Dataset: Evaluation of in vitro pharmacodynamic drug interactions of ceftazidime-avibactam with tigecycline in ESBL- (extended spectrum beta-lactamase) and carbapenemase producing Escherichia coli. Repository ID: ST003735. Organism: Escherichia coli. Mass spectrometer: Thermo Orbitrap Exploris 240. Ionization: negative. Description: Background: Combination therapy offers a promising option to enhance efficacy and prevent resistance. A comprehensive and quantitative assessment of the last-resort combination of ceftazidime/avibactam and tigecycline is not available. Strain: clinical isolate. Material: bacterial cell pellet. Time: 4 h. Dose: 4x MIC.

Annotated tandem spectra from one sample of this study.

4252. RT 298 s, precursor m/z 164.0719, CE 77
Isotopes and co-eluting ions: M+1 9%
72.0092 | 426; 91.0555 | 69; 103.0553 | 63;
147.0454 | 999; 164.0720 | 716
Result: The ion is C9H10NO2-. Likely class: Carboxylic acids and derivatives. (p = 1.00).
Assigned peaks: 72.0092 = C2H2NO2-; 91.0555 = C7H7-; 103.0553 = C8H7-; 147.0454 = C9H7O2-; 164.0720 = C9H10NO2- precursor

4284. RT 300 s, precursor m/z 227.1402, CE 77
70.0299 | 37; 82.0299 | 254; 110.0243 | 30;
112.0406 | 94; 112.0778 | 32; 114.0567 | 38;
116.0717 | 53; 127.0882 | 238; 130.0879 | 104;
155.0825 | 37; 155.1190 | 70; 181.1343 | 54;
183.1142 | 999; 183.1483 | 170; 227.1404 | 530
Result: The ion is C11H19N2O3-. (p = 0.99).
Assigned peaks: 82.0299 = C4H4NO-; 112.0406 = C5H6NO2-; 116.0717 = C5H10NO2-; 127.0882 = C6H11N2O-; 130.0879 = C6H12NO2-; 155.1190 = C8H15N2O-; 181.1343 = C10H17N2O-; 183.1142 = C9H15N2O2-; 227.1404 = C11H19N2O3- precursor

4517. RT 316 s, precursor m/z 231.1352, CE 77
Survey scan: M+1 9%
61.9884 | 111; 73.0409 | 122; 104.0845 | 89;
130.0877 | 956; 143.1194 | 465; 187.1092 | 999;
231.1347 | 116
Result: The ion is C10H19N2O4-. Likely class: Carboxylic acids and derivatives. (p = 1.00).
Assigned peaks: 73.0409 = C2H5N2O-; 130.0877 = C6H12NO2-; 143.1194 = C7H15N2O-; 187.1092 = C8H15N2O3-; 231.1347 = C10H19N2O4- precursor

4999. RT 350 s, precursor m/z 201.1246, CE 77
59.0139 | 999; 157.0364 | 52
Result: The ion is C9H17N2O3-. (p = 0.97).
Assigned peaks: 59.0139 = C2H3O2-

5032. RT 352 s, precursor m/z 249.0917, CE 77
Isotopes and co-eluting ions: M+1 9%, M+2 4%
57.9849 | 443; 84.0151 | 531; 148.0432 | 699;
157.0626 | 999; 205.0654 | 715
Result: The ion is C9H17N2O4S-. Likely class: Carboxylic acids and derivatives. (p = 0.96).
Assigned peaks: 148.0432 = C5H10NO2S-; 157.0626 = C6H9N2O3-; 205.0654 = C7H13N2O3S-
Structure candidates for C9H18N2O4S [M-H]-, most likely first: H-Met-Thr-OH, CSCCC(N)C(=O)NC(C(=O)O)C(C)O, p=43%; Thr-Met, CSCCC(NC(=O)C(N)C(C)O)C(=O)O, p=36%; not listed, p=21%

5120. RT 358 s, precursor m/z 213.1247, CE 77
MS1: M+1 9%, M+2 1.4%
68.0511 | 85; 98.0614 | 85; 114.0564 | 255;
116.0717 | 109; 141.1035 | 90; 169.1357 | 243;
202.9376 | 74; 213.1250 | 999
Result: The ion is C10H17N2O3-. Likely class: Carboxylic acids and derivatives. (p = 1.00).
Assigned peaks: 68.0511 = C4H6N-; 98.0614 = C5H8NO-; 114.0564 = C5H8NO2-; 116.0717 = C5H10NO2-; 141.1035 = C7H13N2O-; 169.1357 = C9H17N2O-; 213.1250 = C10H17N2O3- precursor

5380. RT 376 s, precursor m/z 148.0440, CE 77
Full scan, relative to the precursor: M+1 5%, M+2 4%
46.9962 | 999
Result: C5H11NO2S, seen as [M-H]-; assigned to Methionine, CSCCC(N)C(=O)O. Likely class: Carboxylic acids and derivatives. (p = 0.90).
Assigned peaks: 46.9962 = CH3S-
Structure candidates for C5H11NO2S [M-H]-, most likely first: Methionine, CSCCC(N)C(=O)O, p=90%; not listed, p=10%

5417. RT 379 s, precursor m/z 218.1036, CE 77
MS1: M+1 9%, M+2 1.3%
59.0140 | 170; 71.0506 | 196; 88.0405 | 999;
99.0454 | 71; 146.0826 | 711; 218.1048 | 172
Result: pantothenic acid, C9H17NO5, [M-H]-, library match (level 2). SMILES CC(C)(CO)C(O)C(=O)NCCC(=O)O. Compound class: Organic oxygen compounds > Organooxygen compounds.
Assigned peaks: 59.0140 = C2H3O2- acetate or sugar cross-ring ion; 71.0506 = C4H7O- (piece *C(C)(C)CO); 88.0405 = C3H6NO2-; 99.0454 = C5H7O2-; 146.0826 = C6H12NO3- (piece *NC(=O)C(O)C(C)(C)CO); 218.1048 = C9H16NO5- precursor

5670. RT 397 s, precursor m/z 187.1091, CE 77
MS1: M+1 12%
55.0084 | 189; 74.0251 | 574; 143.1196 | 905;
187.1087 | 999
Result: C8H15N2O3-; most likely C8H16N2O3 as [M-H]-. No structure assigned. Likely class: Carboxylic acids and derivatives. (p = 0.93).
Assigned peaks: 74.0251 = C2H4NO2-; 143.1196 = C7H15N2O-; 187.1087 = C8H15N2O3- precursor
Structure candidates for C8H16N2O3 [M-H]-, most likely first: CN(C)CCCC(=O)NCC(=O)O (in silico), p=10%; CCCNC(C)C(=O)NCC(=O)O (in silico), p=3%; not listed, p=87%

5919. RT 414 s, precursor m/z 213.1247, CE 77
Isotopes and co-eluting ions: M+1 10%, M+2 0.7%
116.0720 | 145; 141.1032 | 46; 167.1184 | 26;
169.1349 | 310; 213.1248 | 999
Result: The ion is C10H17N2O3-. Likely class: Carboxylic acids and derivatives. (p = 1.00).
Assigned peaks: 116.0720 = C5H10NO2-; 141.1032 = C7H13N2O-; 167.1184 = C9H15N2O-; 169.1349 = C9H17N2O-; 213.1248 = C10H17N2O3- precursor

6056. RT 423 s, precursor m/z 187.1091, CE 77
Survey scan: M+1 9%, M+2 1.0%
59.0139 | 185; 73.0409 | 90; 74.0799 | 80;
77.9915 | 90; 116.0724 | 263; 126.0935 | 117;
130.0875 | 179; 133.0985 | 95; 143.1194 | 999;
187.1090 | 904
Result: C8H15N2O3-; most likely C8H16N2O3 as [M-H]-. No structure assigned. Likely class: Carboxylic acids and derivatives. (p = 0.99).
Assigned peaks: 59.0139 = C2H3O2-; 73.0409 = C2H5N2O-; 116.0724 = C5H10NO2-; 126.0935 = C7H12NO-; 130.0875 = C6H12NO2-; 133.0985 = C5H13N2O2-; 143.1194 = C7H15N2O-; 187.1090 = C8H15N2O3- precursor
Structure candidates for C8H16N2O3 [M-H]-, most likely first: Ala-Val, CC(N)C(=O)NC(C(=O)O)C(C)C, p=34%; Gly-Leu, CC(C)CC(NC(=O)CN)C(=O)O, p=12%; Gly-Ile, CCC(C)C(NC(=O)CN)C(=O)O, p=6%; not listed, p=48%

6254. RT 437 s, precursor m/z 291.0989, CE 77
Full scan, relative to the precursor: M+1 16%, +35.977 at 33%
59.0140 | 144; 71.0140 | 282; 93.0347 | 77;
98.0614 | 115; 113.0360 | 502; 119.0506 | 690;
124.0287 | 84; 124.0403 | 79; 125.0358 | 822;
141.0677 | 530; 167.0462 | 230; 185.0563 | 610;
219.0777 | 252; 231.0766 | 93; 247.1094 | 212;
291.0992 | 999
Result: The ion is C14H15N2O5-. Likely class: Carboxylic acids and derivatives. (p = 1.00).
Assigned peaks: 59.0140 = C2H3O2-; 71.0140 = C3H3O2-; 93.0347 = C6H5O-; 98.0614 = C5H8NO-; 113.0360 = C4H5N2O2-; 119.0506 = C8H7O-; 124.0287 = C5H4N2O2-•; 124.0403 = C6H6NO2-; 125.0358 = C5H5N2O2-; 141.0677 = C6H9N2O2-; 167.0462 = C7H7N2O3-; 185.0563 = C7H9N2O4-; 219.0777 = C11H11N2O3-; 247.1094 = C13H15N2O3-; 291.0992 = C14H15N2O5- precursor

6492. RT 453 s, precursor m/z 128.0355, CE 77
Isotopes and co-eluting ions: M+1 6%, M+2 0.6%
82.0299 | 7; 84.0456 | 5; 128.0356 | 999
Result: The ion is C5H6NO3-. Likely class: Carboxylic acids and derivatives. (p = 1.00).
Assigned peaks: 82.0299 = C4H4NO-; 84.0456 = C4H6NO-; 128.0356 = C5H6NO3- precursor

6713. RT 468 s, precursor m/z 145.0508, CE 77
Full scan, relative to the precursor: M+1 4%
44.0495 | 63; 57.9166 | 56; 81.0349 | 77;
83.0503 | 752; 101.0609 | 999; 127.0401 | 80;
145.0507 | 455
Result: The ion is C6H9O4-. Likely class: Fatty Acyls. (p = 1.00).
Assigned peaks: 81.0349 = C5H5O-; 83.0503 = C5H7O-; 101.0609 = C5H9O2-; 127.0401 = C6H7O3-; 145.0507 = C6H9O4- precursor

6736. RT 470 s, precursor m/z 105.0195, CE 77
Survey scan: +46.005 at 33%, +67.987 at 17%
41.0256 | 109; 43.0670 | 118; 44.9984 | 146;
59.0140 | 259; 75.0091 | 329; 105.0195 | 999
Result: The ion is C3H5O4-. (p = 1.00).
Assigned peaks: 44.9984 = CHO2-; 59.0140 = C2H3O2-; 75.0091 = C2H3O3-; 105.0195 = C3H5O4- precursor

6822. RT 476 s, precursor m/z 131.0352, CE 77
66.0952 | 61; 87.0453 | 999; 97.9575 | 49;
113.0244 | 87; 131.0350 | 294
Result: C5H7O4-; most likely C5H8O4 as [M-H]-. No structure assigned. (p = 0.98).
Assigned peaks: 87.0453 = C4H7O2-; 113.0244 = C5H5O3-; 131.0350 = C5H7O4- precursor
Structure candidates for C5H8O4 [M-H]-, most likely first: Glutaric acid, O=C(O)CCCC(=O)O, p=36%; 2-hydroxy-2-methyl-3-oxobutanoic acid, CC(=O)C(C)(O)C(=O)O, p=7%; not listed, p=57%

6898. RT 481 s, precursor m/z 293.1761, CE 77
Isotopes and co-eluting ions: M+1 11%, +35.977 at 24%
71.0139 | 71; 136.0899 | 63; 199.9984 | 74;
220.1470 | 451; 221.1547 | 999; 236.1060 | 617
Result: The ion is C17H25O4-. (p = 1.00).
Assigned peaks: 71.0139 = C3H3O2-; 220.1470 = C14H20O2-•; 221.1547 = C14H21O2-; 236.1060 = C13H16O4-•

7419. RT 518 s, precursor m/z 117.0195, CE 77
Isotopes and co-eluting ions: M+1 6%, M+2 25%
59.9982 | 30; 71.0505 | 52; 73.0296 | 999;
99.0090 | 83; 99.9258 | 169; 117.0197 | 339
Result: C4H5O4-; most likely C4H6O4 as [M-H]-. No structure assigned. (p = 0.97).
Assigned peaks: 73.0296 = C3H5O2-; 99.0090 = C4H3O3-; 117.0197 = C4H5O4- precursor
Structure candidates for C4H6O4 [M-H]-, most likely first: Succinic acid, O=C(O)CCC(=O)O, p=37%; not listed, p=63%

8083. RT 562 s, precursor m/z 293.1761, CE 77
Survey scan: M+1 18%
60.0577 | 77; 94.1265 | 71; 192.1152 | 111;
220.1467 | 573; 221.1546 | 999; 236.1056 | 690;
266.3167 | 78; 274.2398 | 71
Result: C17H25O4- fits the precursor and fragments; [M+CH3COO]- of C15H22O2. Structure not assigned.
Assigned peaks: 192.1152 = C12H16O2-•; 220.1467 = C14H20O2-•; 221.1546 = C14H21O2-; 236.1056 = C13H16O4-•

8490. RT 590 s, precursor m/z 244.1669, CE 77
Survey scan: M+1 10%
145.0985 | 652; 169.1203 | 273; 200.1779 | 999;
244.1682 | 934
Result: C11H22N3O3-; most likely C11H23N3O3 as [M-H]-. No structure assigned. Likely class: Carboxylic acids and derivatives. (p = 0.98).
Assigned peaks: 145.0985 = C6H13N2O2-; 200.1779 = C10H22N3O-; 244.1682 = C11H22N3O3- precursor
Structure candidates for C11H23N3O3 [M-H]-, most likely first: Valyllysine, CC(C)C(N)C(=O)NC(CCCCN)C(=O)O, p=48%; Lysylvaline, CC(C)C(NC(=O)C(N)CCCCN)C(=O)O, p=4%; not listed, p=48%

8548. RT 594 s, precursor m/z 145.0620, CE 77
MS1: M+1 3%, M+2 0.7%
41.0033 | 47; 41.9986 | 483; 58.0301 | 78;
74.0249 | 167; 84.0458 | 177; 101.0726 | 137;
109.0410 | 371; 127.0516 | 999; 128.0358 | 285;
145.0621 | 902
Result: Level 2: Glutamine | C5H10N2O3 | [M-H]- | NC(=O)CCC(N)C(=O)O The isomer Ala-gly (CC(N)C(=O)NCC(=O)O) fits about as well. Belongs to Carboxylic acids and derivatives.
Assigned peaks: 74.0249 = C2H4NO2-; 84.0458 = C4H6NO-; 101.0726 = C4H9N2O-; 109.0410 = C5H5N2O-; 127.0516 = C5H7N2O2-; 128.0358 = C5H6NO3-; 145.0621 = C5H9N2O3- precursor

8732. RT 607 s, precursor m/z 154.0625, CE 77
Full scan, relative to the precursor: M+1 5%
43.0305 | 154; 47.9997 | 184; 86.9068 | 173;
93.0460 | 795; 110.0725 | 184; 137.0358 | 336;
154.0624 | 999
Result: The ion is C6H8N3O2-. Likely class: Carboxylic acids and derivatives. (p = 1.00).
Assigned peaks: 47.9997 = C4-•; 93.0460 = C5H5N2-; 110.0725 = C5H8N3-; 137.0358 = C6H5N2O2-; 154.0624 = C6H8N3O2- precursor
